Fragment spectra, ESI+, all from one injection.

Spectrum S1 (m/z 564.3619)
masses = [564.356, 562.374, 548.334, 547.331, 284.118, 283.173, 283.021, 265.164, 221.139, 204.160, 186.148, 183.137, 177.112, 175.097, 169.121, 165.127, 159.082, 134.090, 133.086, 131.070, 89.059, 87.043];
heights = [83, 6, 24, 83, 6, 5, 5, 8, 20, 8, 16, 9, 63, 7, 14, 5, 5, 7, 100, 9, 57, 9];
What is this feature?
Formula C24H50O13, ion [M+NH4]+. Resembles dodecaethylene glycol (C(COCCOCCOCCOCCOCCOCCOCCOCCO)OCCOCCOCCO) but not peak for peak; possibly an isomer. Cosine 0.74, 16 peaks. RT 0.5 min.
Fragment ions: 564.356 = precursor; 547.331 = C24H51O13+ (NH3 lost); 265.164 = C12H25O6+; 221.139 = C10H21O5+; 177.112 = C8H17O4+; 175.097 = C8H15O4+; 133.086 = C6H13O3+; 131.070 = C6H11O3+; 89.059 = C4H9O2+; 87.043 = C4H7O2+

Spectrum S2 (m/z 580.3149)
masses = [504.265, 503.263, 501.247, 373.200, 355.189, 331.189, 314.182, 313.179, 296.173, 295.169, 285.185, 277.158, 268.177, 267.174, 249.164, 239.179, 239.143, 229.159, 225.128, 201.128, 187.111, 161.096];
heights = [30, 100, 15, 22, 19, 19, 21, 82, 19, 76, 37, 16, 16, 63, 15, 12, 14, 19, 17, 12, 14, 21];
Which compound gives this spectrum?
Ion C30H46NO10+, likely [M+NH4]+ of C30H42O10; structure open. Class: Prenol lipids. Confidence 1.00. RT 3.9 min.
Fragment ions: 503.263 = C28H39O8+ (C2H7NO2 lost); 501.247 = C28H37O8+ (C2H9NO2 lost); 373.200 = C22H29O5+; 355.189 = C22H27O4+; 331.189 = C20H27O4+; 313.179 = C20H25O3+; 285.185 = C19H25O2+; 277.158 = C20H21O+; 267.174 = C19H23O+; 249.164 = C19H21+; 239.179 = C18H23+; 239.143 = C17H19O+; 229.159 = C16H21O+; 225.128 = C16H17O+; 201.128 = C14H17O+; 187.111 = C13H15O+; 161.096 = C11H13O+

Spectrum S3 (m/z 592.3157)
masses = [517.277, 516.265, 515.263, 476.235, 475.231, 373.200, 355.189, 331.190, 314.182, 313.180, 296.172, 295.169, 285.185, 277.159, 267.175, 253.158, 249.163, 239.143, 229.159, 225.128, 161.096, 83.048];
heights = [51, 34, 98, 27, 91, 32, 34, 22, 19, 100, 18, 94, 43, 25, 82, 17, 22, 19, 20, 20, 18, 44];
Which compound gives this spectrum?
Ion C31H46NO10+, likely [M+NH4]+ of C31H42O10; structure open. Confidence 0.99. RT 5.1 min.
Fragment ions: 517.277 = C29H41O8+ (C2H5NO2 lost); 515.263 = C29H39O8+ (C2H7NO2 lost); 475.231 = C26H35O8+; 373.200 = C22H29O5+; 355.189 = C22H27O4+; 331.190 = C20H27O4+; 313.180 = C20H25O3+; 285.185 = C19H25O2+; 277.159 = C20H21O+; 267.175 = C19H23O+; 253.158 = C18H21O+; 249.163 = C19H21+; 239.143 = C17H19O+; 229.159 = C16H21O+; 225.128 = C16H17O+; 161.096 = C11H13O+; 83.048 = C5H7O+

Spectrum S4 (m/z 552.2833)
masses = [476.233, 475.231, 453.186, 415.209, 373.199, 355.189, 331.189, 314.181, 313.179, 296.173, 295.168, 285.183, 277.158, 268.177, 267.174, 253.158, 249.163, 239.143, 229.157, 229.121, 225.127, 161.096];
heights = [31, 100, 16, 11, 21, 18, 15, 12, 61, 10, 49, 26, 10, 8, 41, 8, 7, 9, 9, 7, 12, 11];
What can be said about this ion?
Ion C28H42NO10+, likely [M+NH4]+ of C28H38O10; structure open. Confidence 0.98. RT 2.2 min.
Fragment ions: 475.231 = C26H35O8+ (C2H7NO2 lost); 453.186 = C26H29O7+ (C2H13NO3 lost); 415.209 = C24H31O6+; 373.199 = C22H29O5+; 355.189 = C22H27O4+; 331.189 = C20H27O4+; 313.179 = C20H25O3+; 285.183 = C19H25O2+; 277.158 = C20H21O+; 267.174 = C19H23O+; 253.158 = C18H21O+; 249.163 = C19H21+; 239.143 = C17H19O+; 229.157 = C16H21O+; 229.121 = C15H17O2+; 225.127 = C16H17O+; 161.096 = C11H13O+
Possible structures for C28H38O10 [M+NH4]+ (probability): C=C1C(OC(C)=O)CC(=O)C(C)(C)C=CC(C)C(=O)C2(OC(C)=O)CC(C)C(OC(C)=O)C2C1OC(C)=O (0.18); CC(=O)OC1C(=O)C(C)=CC23OC2(CC(C)C3OC(C)=O)C(OC(C)=O)C(C)C(OC(C)=O)C2C1C2(C)C (0.07); CC(=O)OC1C(C)=CC23OC2(CC(C)C3=O)C(OC(C)=O)C(C)C(OC(C)=O)C2C(C1OC(C)=O)C2(C)C (0.05); CC(=O)OC1C(C)=CC23OC2(CC(C)C3OC(C)=O)C(=O)C(C)C(OC(C)=O)C2C(C1OC(C)=O)C2(C)C (0.04); not listed (0.66)

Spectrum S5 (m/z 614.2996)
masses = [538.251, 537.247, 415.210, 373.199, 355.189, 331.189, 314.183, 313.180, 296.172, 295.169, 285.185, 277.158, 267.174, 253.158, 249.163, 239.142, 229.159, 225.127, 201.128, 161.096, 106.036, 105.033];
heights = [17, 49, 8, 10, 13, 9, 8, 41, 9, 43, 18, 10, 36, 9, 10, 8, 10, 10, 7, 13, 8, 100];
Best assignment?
Ion C33H44NO10+, likely [M+NH4]+ of C33H40O10; structure open. Confidence 0.91. RT 4.3 min.
Fragment ions: 537.247 = C31H37O8+ (C2H7NO2 lost); 415.210 = C24H31O6+; 373.199 = C22H29O5+; 355.189 = C22H27O4+; 331.189 = C20H27O4+; 313.180 = C20H25O3+; 285.185 = C19H25O2+; 277.158 = C20H21O+; 267.174 = C19H23O+; 253.158 = C18H21O+; 249.163 = C19H21+; 239.142 = C17H19O+; 229.159 = C16H21O+; 225.127 = C16H17O+; 201.128 = C14H17O+; 161.096 = C11H13O+; 105.033 = C7H5O+

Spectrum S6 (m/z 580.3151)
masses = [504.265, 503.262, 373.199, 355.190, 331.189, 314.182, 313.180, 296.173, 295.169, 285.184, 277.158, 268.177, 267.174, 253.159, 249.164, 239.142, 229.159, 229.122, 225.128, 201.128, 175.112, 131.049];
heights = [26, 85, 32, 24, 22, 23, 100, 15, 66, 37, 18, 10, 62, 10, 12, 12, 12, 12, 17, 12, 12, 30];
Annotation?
Ion C30H46NO10+, likely [M+NH4]+ of C30H42O10; structure open. Confidence 0.99. RT 4.5 min.
Fragment ions: 503.262 = C28H39O8+ (C2H7NO2 lost); 373.199 = C22H29O5+; 355.190 = C22H27O4+; 331.189 = C20H27O4+; 313.180 = C20H25O3+; 285.184 = C19H25O2+; 277.158 = C20H21O+; 267.174 = C19H23O+; 253.159 = C18H21O+; 249.164 = C19H21+; 239.142 = C17H19O+; 229.159 = C16H21O+; 229.122 = C15H17O2+; 225.128 = C16H17O+; 201.128 = C14H17O+; 175.112 = C12H15O+; 131.049 = C9H7O+

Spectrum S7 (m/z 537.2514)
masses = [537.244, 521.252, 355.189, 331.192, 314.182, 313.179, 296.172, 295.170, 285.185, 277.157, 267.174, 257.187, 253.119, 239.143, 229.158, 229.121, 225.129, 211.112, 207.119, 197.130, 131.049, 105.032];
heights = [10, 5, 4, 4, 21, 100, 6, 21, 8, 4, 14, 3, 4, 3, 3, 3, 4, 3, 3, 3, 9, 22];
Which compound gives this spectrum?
The ion is C31H37O8+. Confidence 0.97. RT 5.1 min.
Fragment ions: 537.244 = precursor; 355.189 = C22H27O4+; 331.192 = C20H27O4+; 313.179 = C20H25O3+; 285.185 = C19H25O2+; 267.174 = C19H23O+; 131.049 = C9H7O+; 105.032 = C7H5O+

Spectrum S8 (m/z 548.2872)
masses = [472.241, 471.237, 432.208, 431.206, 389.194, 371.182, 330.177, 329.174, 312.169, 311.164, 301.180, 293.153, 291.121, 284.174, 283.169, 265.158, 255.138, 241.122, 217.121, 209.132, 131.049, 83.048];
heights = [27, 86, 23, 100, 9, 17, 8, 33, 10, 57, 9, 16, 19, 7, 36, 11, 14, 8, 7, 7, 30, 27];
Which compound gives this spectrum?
Ion C29H42NO9+, likely [M+NH4]+ of C29H38O9; structure open. Confidence 0.97. RT 4.2 min.
Fragment ions: 471.237 = C27H35O7+ (C2H7NO2 lost); 431.206 = C24H31O7+; 389.194 = C22H29O6+; 371.182 = C22H27O5+; 329.174 = C20H25O4+; 311.164 = C20H23O3+; 301.180 = C19H25O3+; 293.153 = C20H21O2+; 291.121 = C16H19O5+; 283.169 = C19H23O2+; 265.158 = C19H21O+; 255.138 = C17H19O2+; 241.122 = C16H17O2+; 217.121 = C14H17O2+; 209.132 = C16H17+; 131.049 = C9H7O+; 83.048 = C5H7O+
Possible structures for C29H38O9 [M+NH4]+ (probability): CC=C(C)C(=O)OC1C(OC(C)=O)C(C)=CC23OC2(CC(C)C3=O)C(=O)C(C)C(OC(C)=O)C2C1C2(C)C (0.14); not listed (0.86)

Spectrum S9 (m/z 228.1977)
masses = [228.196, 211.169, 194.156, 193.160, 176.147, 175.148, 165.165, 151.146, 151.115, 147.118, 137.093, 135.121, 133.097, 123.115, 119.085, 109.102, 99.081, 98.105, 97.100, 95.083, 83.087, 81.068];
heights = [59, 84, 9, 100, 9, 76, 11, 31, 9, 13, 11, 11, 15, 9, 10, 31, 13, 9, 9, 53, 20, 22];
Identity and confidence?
The ion is C13H26NO2+. Class: Fatty Acyls. Confidence 1.00. RT 0.9 min.
Fragment ions: 228.196 = precursor; 211.169 = C13H23O2+ (NH3 lost); 193.160 = C13H21O+ (H2O + NH3 lost); 175.148 = C13H19+ (2 H2O + NH3 lost); 165.165 = C12H21+ (CH5NO2 lost); 147.118 = C11H15+ (C2H11NO2 lost); 123.115 = C9H15+; 119.085 = C9H11+; 109.102 = C8H13+; 99.081 = C6H11O+; 97.100 = C7H13+; 95.083 = C7H11+; 83.087 = C6H11+; 81.068 = C6H9+

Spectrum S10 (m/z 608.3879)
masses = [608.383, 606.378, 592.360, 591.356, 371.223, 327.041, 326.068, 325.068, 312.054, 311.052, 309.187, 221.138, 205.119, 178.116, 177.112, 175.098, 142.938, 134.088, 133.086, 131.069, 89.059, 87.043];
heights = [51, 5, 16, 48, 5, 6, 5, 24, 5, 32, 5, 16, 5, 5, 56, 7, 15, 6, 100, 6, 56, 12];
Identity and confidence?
Level 3: C26H54O14 | [M+NH4]+ | HO-PEG13-OH or isomer | OCCOCCOCCOCCOCCOCCOCCOCCOCCOCCOCCOCCOCCO. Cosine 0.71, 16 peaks. RT 0.5 min.
Fragment ions: 221.138 = C10H21O5+; 177.112 = C8H17O4+; 133.086 = C6H13O3+; 89.059 = C4H9O2+; 87.043 = C4H7O2+

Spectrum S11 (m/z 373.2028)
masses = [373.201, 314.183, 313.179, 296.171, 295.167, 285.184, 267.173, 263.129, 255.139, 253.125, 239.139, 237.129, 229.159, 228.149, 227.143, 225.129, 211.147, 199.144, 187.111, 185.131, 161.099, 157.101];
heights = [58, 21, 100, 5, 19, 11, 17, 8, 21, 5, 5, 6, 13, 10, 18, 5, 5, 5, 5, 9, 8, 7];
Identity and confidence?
The ion is C22H29O5+. Confidence 1.00. RT 4.7 min.
Fragment ions: 373.201 = precursor; 313.179 = C20H25O3+ (C2H4O2 lost); 285.184 = C19H25O2+ (C3H4O3 lost); 267.173 = C19H23O+; 263.129 = C15H19O4+; 255.139 = C17H19O2+; 237.129 = C17H17O+; 229.159 = C16H21O+; 227.143 = C16H19O+; 225.129 = C16H17O+; 211.147 = C16H19+; 187.111 = C13H15O+; 185.131 = C14H17+; 157.101 = C12H13+

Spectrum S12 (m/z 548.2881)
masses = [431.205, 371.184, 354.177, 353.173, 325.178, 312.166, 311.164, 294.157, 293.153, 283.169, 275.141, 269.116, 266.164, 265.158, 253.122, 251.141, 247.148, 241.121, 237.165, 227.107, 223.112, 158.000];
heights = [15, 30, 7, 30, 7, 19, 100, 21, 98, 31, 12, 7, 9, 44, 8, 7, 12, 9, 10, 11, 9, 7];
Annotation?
Ion C29H42NO9+, likely [M+NH4]+ of C29H38O9; structure open. Confidence 0.96. RT 1.6 min.
Fragment ions: 431.205 = C24H31O7+; 371.184 = C22H27O5+; 353.173 = C22H25O4+; 325.178 = C21H25O3+; 311.164 = C20H23O3+; 293.153 = C20H21O2+; 283.169 = C19H23O2+; 275.141 = C20H19O+; 269.116 = C17H17O3+; 265.158 = C19H21O+; 253.122 = C17H17O2+; 251.141 = C18H19O+; 247.148 = C19H19+; 241.121 = C16H17O2+; 237.165 = C18H21+; 227.107 = C15H15O2+; 223.112 = C16H15O+

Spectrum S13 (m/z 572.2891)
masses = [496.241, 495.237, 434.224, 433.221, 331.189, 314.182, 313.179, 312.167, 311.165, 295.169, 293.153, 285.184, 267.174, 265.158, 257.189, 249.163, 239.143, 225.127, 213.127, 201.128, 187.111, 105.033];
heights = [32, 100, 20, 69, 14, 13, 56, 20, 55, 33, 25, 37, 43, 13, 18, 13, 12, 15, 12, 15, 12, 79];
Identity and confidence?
Ion C31H42NO9+, likely [M+NH4]+ of C31H38O9; structure open. Confidence 0.99. RT 3.3 min.
Fragment ions: 495.237 = C29H35O7+ (C2H7NO2 lost); 433.221 = C24H33O7+; 331.189 = C20H27O4+; 313.179 = C20H25O3+; 311.165 = C20H23O3+; 293.153 = C20H21O2+; 285.184 = C19H25O2+; 267.174 = C19H23O+; 265.158 = C19H21O+; 257.189 = C18H25O+; 249.163 = C19H21+; 239.143 = C17H19O+; 225.127 = C16H17O+; 213.127 = C15H17O+; 201.128 = C14H17O+; 187.111 = C13H15O+; 105.033 = C7H5O+

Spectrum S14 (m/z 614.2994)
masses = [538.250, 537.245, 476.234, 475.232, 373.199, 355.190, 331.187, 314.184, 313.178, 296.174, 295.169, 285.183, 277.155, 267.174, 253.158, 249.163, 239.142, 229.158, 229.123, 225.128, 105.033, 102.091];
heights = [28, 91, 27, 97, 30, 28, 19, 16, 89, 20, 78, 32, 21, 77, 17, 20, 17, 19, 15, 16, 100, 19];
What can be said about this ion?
Ion C33H44NO10+, likely [M+NH4]+ of C33H40O10; structure open. Confidence 0.92. RT 5.4 min.
Fragment ions: 537.245 = C31H37O8+ (C2H7NO2 lost); 475.232 = C26H35O8+; 373.199 = C22H29O5+; 355.190 = C22H27O4+; 331.187 = C20H27O4+; 313.178 = C20H25O3+; 285.183 = C19H25O2+; 277.155 = C20H21O+; 267.174 = C19H23O+; 253.158 = C18H21O+; 249.163 = C19H21+; 239.142 = C17H19O+; 229.158 = C16H21O+; 229.123 = C15H17O2+; 225.128 = C16H17O+; 105.033 = C7H5O+

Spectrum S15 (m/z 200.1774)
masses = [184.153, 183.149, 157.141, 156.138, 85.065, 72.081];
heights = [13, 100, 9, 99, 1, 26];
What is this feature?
The ion is C10H22N3O+. Confidence 1.00. RT 0.9 min.
Fragment ions: 183.149 = C10H19N2O+ (NH3 lost); 156.138 = C9H18NO+ (CH4N2 lost); 72.081 = C4H10N+
Possible structures for C10H18N2O [M+NH4]+ (probability): N-(1-cyano-2-methylpropyl)-2,2-dimethylpropanamide, CC(C)C(C#N)NC(=O)C(C)(C)C (0.16); N-(2-cyanobutan-2-yl)-2,2-dimethylpropanamide, CCC(C)(C#N)NC(=O)C(C)(C)C (0.10); N-(1-cyanobutyl)-2,2-dimethylpropanamide, CCCC(C#N)NC(=O)C(C)(C)C (0.06); N-(1-cyano-2-methylpropyl)-3-methylbutanamide, CC(C)CC(=O)NC(C#N)C(C)C (0.05); not listed (0.63)

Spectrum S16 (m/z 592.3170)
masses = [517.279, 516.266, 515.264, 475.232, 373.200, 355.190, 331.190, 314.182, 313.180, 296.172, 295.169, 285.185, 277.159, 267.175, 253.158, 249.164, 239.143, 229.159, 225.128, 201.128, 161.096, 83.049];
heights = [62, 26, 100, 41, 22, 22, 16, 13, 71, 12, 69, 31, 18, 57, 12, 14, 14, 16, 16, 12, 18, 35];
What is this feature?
Ion C31H46NO10+, likely [M+NH4]+ of C31H42O10; structure open. Confidence 0.99. RT 4.7 min.
Fragment ions: 517.279 = C29H41O8+ (C2H5NO2 lost); 515.264 = C29H39O8+ (C2H7NO2 lost); 475.232 = C26H35O8+; 373.200 = C22H29O5+; 355.190 = C22H27O4+; 331.190 = C20H27O4+; 313.180 = C20H25O3+; 285.185 = C19H25O2+; 277.159 = C20H21O+; 267.175 = C19H23O+; 253.158 = C18H21O+; 249.164 = C19H21+; 239.143 = C17H19O+; 229.159 = C16H21O+; 225.128 = C16H17O+; 201.128 = C14H17O+; 161.096 = C11H13O+; 83.049 = C5H7O+

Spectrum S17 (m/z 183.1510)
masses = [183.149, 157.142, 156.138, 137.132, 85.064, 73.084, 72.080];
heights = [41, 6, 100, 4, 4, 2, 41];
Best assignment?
Ion C10H19N2O+, likely [M+H]+ of C10H18N2O; structure open. Confidence 0.99. RT 1.2 min.
Fragment ions: 183.149 = precursor; 156.138 = C9H18NO+ (HCN lost); 72.080 = C4H10N+

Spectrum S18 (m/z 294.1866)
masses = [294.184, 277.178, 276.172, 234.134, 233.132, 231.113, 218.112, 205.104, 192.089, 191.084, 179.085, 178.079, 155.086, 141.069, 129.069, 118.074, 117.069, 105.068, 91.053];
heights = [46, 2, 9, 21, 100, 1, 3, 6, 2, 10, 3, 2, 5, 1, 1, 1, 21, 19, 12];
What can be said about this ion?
The ion is C20H24NO+. Confidence 1.00. RT 0.7 min.
Fragment ions: 294.184 = precursor; 276.172 = C20H22N+ (H2O lost); 233.132 = C18H17+ (C2H7NO lost); 191.084 = C15H11+; 155.086 = C12H11+; 117.069 = C9H9+; 105.068 = C8H9+; 91.053 = C7H7+

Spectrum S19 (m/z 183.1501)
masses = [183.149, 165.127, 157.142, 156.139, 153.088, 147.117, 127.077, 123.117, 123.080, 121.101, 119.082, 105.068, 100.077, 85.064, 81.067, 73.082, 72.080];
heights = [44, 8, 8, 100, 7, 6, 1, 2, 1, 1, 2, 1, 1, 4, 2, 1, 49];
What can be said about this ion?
Ion C10H19N2O+, likely [M+H]+ of C10H18N2O; structure open. Confidence 0.97. RT 0.5 min.
Fragment ions: 183.149 = precursor; 156.139 = C9H18NO+ (HCN lost); 72.080 = C4H10N+

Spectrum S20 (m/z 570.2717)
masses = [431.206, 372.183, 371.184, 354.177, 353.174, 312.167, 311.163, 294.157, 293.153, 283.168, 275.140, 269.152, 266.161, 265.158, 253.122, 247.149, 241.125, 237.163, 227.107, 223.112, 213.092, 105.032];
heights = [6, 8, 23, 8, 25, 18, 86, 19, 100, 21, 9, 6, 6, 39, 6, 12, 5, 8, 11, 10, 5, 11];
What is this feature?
Ion C31H40NO9+, likely [M+NH4]+ of C31H36O9; structure open. Confidence 0.92. RT 1.8 min.
Fragment ions: 431.206 = C24H31O7+; 372.183 = C21H26NO5+; 371.184 = C22H27O5+; 353.174 = C22H25O4+; 311.163 = C20H23O3+; 293.153 = C20H21O2+; 283.168 = C19H23O2+; 275.140 = C20H19O+; 269.152 = C18H21O2+; 265.158 = C19H21O+; 253.122 = C17H17O2+; 247.149 = C19H19+; 241.125 = C9H21O7+; 237.163 = C18H21+; 227.107 = C15H15O2+; 223.112 = C16H15O+; 213.092 = C14H13O2+; 105.032 = C7H5O+

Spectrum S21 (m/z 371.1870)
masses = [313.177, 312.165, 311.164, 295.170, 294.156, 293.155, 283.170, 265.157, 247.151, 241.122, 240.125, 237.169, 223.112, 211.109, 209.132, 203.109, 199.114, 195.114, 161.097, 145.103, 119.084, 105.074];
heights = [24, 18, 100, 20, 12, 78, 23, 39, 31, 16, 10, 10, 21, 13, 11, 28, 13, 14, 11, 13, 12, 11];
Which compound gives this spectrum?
The ion is C22H27O5+. Confidence 0.98. RT 3.5 min.
Fragment ions: 313.177 = C20H25O3+ (C2H2O2 lost); 311.164 = C20H23O3+ (C2H4O2 lost); 293.155 = C20H21O2+ (C2H6O3 lost); 283.170 = C19H23O2+ (C3H4O3 lost); 265.157 = C19H21O+; 241.122 = C16H17O2+; 223.112 = C16H15O+; 211.109 = C15H15O+; 209.132 = C16H17+; 161.097 = C11H13O+; 119.084 = C9H11+

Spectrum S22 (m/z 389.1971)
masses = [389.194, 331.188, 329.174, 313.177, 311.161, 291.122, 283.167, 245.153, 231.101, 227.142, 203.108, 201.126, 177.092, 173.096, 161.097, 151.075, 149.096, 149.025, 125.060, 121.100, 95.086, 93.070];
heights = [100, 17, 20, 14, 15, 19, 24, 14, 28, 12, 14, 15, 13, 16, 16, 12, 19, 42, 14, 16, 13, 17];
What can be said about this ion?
The ion is C22H29O6+. Confidence 0.97. RT 2.2 min.
Fragment ions: 389.194 = precursor; 331.188 = C20H27O4+ (C2H2O2 lost); 329.174 = C20H25O4+ (C2H4O2 lost); 313.177 = C20H25O3+ (C2H4O3 lost); 311.161 = C20H23O3+ (C2H6O3 lost); 291.122 = C16H19O5+ (C6H10O lost); 283.167 = C19H23O2+; 245.153 = C16H21O2+; 231.101 = C14H15O3+; 227.142 = C16H19O+; 203.108 = C13H15O2+; 201.126 = C14H17O+; 177.092 = C11H13O2+; 173.096 = C12H13O+; 161.097 = C11H13O+; 151.075 = C9H11O2+; 149.096 = C10H13O+; 149.025 = C8H5O3+; 125.060 = C7H9O2+; 121.100 = C9H13+; 95.086 = C7H11+; 93.070 = C7H9+

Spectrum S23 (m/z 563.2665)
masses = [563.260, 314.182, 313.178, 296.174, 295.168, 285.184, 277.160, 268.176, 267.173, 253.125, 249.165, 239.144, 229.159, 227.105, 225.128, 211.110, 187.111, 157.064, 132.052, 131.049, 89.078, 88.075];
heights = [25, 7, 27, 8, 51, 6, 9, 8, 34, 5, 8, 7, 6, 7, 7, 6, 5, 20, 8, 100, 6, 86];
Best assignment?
The ion is C33H39O8+. Confidence 0.94. RT 4.8 min.
Fragment ions: 563.260 = precursor; 313.178 = C20H25O3+; 285.184 = C19H25O2+; 277.160 = C20H21O+; 267.173 = C19H23O+; 253.125 = C10H21O7+; 249.165 = C19H21+; 239.144 = C17H19O+; 229.159 = C16H21O+; 227.105 = C15H15O2+; 225.128 = C16H17O+; 211.110 = C15H15O+; 187.111 = C13H15O+; 157.064 = C11H9O+; 131.049 = C9H7O+

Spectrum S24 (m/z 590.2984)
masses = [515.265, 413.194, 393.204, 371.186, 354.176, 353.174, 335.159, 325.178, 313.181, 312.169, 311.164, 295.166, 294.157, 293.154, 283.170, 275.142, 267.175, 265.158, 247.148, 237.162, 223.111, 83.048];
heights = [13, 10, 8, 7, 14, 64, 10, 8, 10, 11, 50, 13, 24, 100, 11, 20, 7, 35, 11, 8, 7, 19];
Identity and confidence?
Ion C31H44NO10+, likely [M+NH4]+ of C31H40O10; structure open. Class: Prenol lipids. Confidence 0.92. RT 4.0 min.
Fragment ions: 515.265 = C29H39O8+ (C2H5NO2 lost); 413.194 = C24H29O6+; 393.204 = C25H29O4+; 371.186 = C22H27O5+; 353.174 = C22H25O4+; 325.178 = C21H25O3+; 313.181 = C20H25O3+; 311.164 = C20H23O3+; 293.154 = C20H21O2+; 283.170 = C19H23O2+; 275.142 = C20H19O+; 267.175 = C19H23O+; 265.158 = C19H21O+; 247.148 = C19H19+; 237.162 = C18H21+; 223.111 = C16H15O+; 83.048 = C5H7O+

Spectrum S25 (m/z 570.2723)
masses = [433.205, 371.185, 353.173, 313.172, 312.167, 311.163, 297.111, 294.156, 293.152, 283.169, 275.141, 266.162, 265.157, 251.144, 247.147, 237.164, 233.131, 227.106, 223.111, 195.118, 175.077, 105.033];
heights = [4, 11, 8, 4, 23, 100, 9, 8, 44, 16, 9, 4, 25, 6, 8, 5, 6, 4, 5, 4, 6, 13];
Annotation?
Ion C31H40NO9+, likely [M+NH4]+ of C31H36O9; structure open. Confidence 0.95. RT 2.7 min.
Fragment ions: 371.185 = C22H27O5+; 353.173 = C22H25O4+; 311.163 = C20H23O3+; 297.111 = C18H17O4+; 293.152 = C20H21O2+; 283.169 = C19H23O2+; 275.141 = C20H19O+; 265.157 = C19H21O+; 251.144 = C18H19O+; 247.147 = C19H19+; 237.164 = C18H21+; 233.131 = C18H17+; 227.106 = C15H15O2+; 223.111 = C16H15O+; 195.118 = C15H15+; 175.077 = C11H11O2+; 105.033 = C7H5O+

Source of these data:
Organism: Euphorbia abdelkuri
Acquired on: Maxis II q-TOF
Preparation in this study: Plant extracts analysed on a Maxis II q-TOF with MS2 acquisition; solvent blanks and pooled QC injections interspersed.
Dataset: Various plant parts
Accession: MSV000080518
